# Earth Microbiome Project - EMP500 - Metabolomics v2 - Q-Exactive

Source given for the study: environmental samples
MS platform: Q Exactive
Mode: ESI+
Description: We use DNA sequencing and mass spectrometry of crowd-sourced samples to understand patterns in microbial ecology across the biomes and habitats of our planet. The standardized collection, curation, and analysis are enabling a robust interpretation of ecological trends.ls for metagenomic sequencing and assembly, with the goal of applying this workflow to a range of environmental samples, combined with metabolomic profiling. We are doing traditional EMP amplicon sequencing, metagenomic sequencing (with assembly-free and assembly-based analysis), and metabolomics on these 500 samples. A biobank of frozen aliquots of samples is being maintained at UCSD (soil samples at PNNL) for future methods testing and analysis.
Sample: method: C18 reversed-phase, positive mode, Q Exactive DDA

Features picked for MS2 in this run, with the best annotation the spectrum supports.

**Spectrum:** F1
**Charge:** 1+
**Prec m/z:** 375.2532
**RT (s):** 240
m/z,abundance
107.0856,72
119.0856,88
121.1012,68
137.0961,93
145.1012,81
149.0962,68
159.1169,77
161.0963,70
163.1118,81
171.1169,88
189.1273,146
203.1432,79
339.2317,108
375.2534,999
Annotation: Fragments: 339.2317 C23H31O2+, 189.1273 C13H17O+, 137.0961 C9H13O+, 119.0856 C9H11+. Likely formula C23H34O4 ([M+H]+, ion C23H35O4+). Class: Steroids and steroid derivatives.
Possible structures for C23H34O4 [M+H]+ (probability): CC1CC2C(C(O)CC3(C)C2CC(C)C3C(=O)CO)C2(C)CCC(=O)C=C12 (0.11); CC1CC2C3CC(C)(O)C4=CC(=O)CCC4(C)C3CCC2(C)C1C(=O)CO (0.04); other (0.85)

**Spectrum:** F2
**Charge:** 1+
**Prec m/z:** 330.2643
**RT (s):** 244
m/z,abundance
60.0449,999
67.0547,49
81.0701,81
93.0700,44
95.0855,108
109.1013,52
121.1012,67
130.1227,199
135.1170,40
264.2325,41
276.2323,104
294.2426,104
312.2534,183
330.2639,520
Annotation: Main product ions: 312.2534 C18H34NO3+, 294.2426 C18H32NO2+, 276.2323 C18H30NO+, 130.1227 C7H16NO+, 95.0855 C7H11+, 60.0449 C2H6NO+. Likely formula C18H35NO4 ([M+H]+, ion C18H36NO4+).

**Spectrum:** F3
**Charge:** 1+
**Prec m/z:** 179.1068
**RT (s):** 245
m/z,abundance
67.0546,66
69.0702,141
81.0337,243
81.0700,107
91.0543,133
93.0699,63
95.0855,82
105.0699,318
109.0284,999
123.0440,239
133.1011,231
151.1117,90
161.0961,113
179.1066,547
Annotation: Peaks explained: 109.0284 C6H5O2+, 105.0699 C8H9+. The ion is C11H15O2+.

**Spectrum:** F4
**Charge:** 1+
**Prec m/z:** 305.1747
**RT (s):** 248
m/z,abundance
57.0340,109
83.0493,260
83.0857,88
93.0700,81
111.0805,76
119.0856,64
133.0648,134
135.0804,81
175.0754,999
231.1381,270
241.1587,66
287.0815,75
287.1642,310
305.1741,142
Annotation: Peaks explained: 287.1642 C18H23O3+, 175.0754 C11H11O2+. The ion is C18H25O4+.

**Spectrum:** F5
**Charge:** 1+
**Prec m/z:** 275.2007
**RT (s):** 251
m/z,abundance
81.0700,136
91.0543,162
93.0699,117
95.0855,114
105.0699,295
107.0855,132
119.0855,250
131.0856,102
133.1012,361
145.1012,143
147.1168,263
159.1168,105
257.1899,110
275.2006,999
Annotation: Fragment formulas: 145.1012 C11H13+, 119.0855 C9H11+, 107.0855 C8H11+, 105.0699 C8H9+, 91.0543 C7H7+, 81.0700 C6H9+. The ion is C18H27O2+. Class: Fatty Acyls.

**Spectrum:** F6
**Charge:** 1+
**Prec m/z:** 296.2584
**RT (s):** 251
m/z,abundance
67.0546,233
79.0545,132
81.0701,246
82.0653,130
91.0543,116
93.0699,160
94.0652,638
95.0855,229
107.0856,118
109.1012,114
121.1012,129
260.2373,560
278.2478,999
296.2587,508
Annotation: Fragments: 278.2478 C18H32NO+, 260.2373 C18H30N+, 94.0652 C6H8N+, 81.0701 C6H9+. The ion is C18H34NO2+.

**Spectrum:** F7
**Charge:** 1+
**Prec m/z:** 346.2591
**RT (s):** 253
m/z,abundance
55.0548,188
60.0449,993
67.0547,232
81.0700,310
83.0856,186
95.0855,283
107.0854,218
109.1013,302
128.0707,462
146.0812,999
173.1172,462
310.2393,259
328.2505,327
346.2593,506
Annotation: Main product ions: 173.1172 C9H17O3+, 146.0812 C6H12NO3+, 128.0707 C6H10NO2+, 109.1013 C8H13+, 81.0700 C6H9+, 60.0449 C2H6NO+. Likely formula C18H35NO5 ([M+H]+, ion C18H36NO5+).

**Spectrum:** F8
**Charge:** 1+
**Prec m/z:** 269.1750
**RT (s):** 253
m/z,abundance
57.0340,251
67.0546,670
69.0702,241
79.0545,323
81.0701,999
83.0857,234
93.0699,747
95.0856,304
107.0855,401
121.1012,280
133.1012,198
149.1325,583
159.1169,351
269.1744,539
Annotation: Assigned ions: 93.0699 C7H9+, 81.0701 C6H9+. The ion is C15H25O4+.

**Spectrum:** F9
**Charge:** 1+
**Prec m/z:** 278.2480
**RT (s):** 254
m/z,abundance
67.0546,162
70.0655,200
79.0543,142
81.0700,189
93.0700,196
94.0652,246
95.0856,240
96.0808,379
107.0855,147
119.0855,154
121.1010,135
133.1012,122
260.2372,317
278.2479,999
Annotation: Fragment formulas: 260.2372 C18H30N+, 96.0808 C6H10N+, 94.0652 C6H8N+. The ion is C18H32NO+. Possibly an in-source product of F6.

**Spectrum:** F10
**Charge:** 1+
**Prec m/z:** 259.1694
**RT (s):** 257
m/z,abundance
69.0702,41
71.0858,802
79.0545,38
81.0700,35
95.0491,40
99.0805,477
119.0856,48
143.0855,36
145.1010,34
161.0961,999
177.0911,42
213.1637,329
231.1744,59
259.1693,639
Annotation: Peaks explained: 231.1744 C16H23O+, 213.1637 C16H21+, 161.0961 C11H13O+, 119.0856 C9H11+, 99.0805 C6H11O+, 71.0858 C5H11+. The ion is C17H23O2+.

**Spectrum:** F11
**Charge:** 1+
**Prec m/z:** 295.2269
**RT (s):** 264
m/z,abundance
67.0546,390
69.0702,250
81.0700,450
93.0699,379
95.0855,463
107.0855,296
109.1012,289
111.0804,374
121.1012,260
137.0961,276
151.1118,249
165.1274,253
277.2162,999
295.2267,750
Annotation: Peaks explained: 277.2162 C18H29O2+, 95.0855 C7H11+, 81.0700 C6H9+. The ion is C18H31O3+.

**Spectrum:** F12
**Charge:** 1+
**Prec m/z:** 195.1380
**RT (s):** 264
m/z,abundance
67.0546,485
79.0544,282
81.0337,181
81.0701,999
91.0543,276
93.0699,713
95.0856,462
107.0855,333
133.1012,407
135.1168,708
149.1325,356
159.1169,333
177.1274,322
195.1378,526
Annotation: Fragment formulas: 149.1325 C11H17+, 107.0855 C8H11+, 95.0856 C7H11+, 93.0699 C7H9+, 81.0701 C6H9+, 67.0546 C5H7+. The ion is C12H19O2+.

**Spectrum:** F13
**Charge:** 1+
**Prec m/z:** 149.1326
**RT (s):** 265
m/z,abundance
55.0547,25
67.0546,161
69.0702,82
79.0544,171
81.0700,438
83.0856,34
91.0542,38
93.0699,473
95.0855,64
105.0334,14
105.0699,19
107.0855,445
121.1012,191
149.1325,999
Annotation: Fragments: 107.0855 C8H11+, 93.0699 C7H9+. The ion is C11H17+.

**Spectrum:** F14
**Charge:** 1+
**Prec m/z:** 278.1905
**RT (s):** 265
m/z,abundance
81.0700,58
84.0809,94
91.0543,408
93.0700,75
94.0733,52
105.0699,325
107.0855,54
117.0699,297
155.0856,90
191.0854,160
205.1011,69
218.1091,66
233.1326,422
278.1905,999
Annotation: Main product ions: 233.1326 C18H17+, 91.0543 C7H7+. C20H23N, [M+H]+: Amitriptyline or an isomer (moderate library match). C(CC=C1c2ccccc2CCc2ccccc21)N(C)C. Belongs to Benzenoids / Dibenzocycloheptenes.

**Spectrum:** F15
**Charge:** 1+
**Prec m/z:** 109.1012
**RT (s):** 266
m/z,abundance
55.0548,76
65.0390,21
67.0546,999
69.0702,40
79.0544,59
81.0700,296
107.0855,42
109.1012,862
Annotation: Assigned ions: 81.0700 C6H9+, 67.0546 C5H7+. The ion is C8H13+.

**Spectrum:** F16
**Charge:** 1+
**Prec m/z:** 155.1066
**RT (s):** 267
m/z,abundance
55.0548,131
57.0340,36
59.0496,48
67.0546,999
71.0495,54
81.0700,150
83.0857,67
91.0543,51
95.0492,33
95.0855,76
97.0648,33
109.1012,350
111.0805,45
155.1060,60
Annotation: Likely formula C9H14O2 ([M+H]+, ion C9H15O2+).

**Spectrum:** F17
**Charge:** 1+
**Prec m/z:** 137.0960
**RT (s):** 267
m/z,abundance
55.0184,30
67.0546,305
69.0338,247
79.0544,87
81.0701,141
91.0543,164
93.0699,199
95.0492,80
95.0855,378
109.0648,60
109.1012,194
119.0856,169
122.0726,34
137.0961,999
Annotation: Fragments: 119.0856 C9H11+, 109.1012 C8H13+, 95.0855 C7H11+, 93.0699 C7H9+, 69.0338 C4H5O+, 67.0546 C5H7+. The ion is C9H13O+.

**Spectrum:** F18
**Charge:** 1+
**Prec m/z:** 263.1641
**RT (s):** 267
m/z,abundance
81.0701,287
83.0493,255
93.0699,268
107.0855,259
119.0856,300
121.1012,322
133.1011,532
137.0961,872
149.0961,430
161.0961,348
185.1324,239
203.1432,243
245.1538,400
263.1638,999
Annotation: Fragment formulas: 245.1538 C16H21O2+, 149.0961 C10H13O+, 137.0961 C9H13O+. The ion is C16H23O3+.

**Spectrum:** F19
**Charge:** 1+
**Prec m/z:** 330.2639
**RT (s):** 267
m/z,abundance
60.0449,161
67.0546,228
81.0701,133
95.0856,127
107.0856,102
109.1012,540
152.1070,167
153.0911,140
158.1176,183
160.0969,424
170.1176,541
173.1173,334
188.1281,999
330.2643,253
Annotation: Main product ions: 188.1281 C9H18NO3+, 170.1176 C9H16NO2+, 160.0969 C7H14NO3+, 109.1012 C8H13+. Likely formula C18H35NO4 ([M+H]+, ion C18H36NO4+).

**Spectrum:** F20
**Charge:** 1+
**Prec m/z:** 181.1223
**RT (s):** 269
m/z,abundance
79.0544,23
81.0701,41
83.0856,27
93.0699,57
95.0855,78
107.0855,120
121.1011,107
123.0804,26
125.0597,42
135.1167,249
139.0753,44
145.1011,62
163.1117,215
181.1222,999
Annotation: Losses: H2O (water) to 163.1117, H4O2 (two waters) to 145.1011, C3H6O2 (methyl acetate or propionic acid) to 107.0855. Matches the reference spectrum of Dihydroactinidiolide. Formula C11H16O2, ion [M+H]+, structure CC1(C)CCCC2(C)OC(=O)C=C12. Compound class: Organoheterocyclic compounds > Benzofurans.
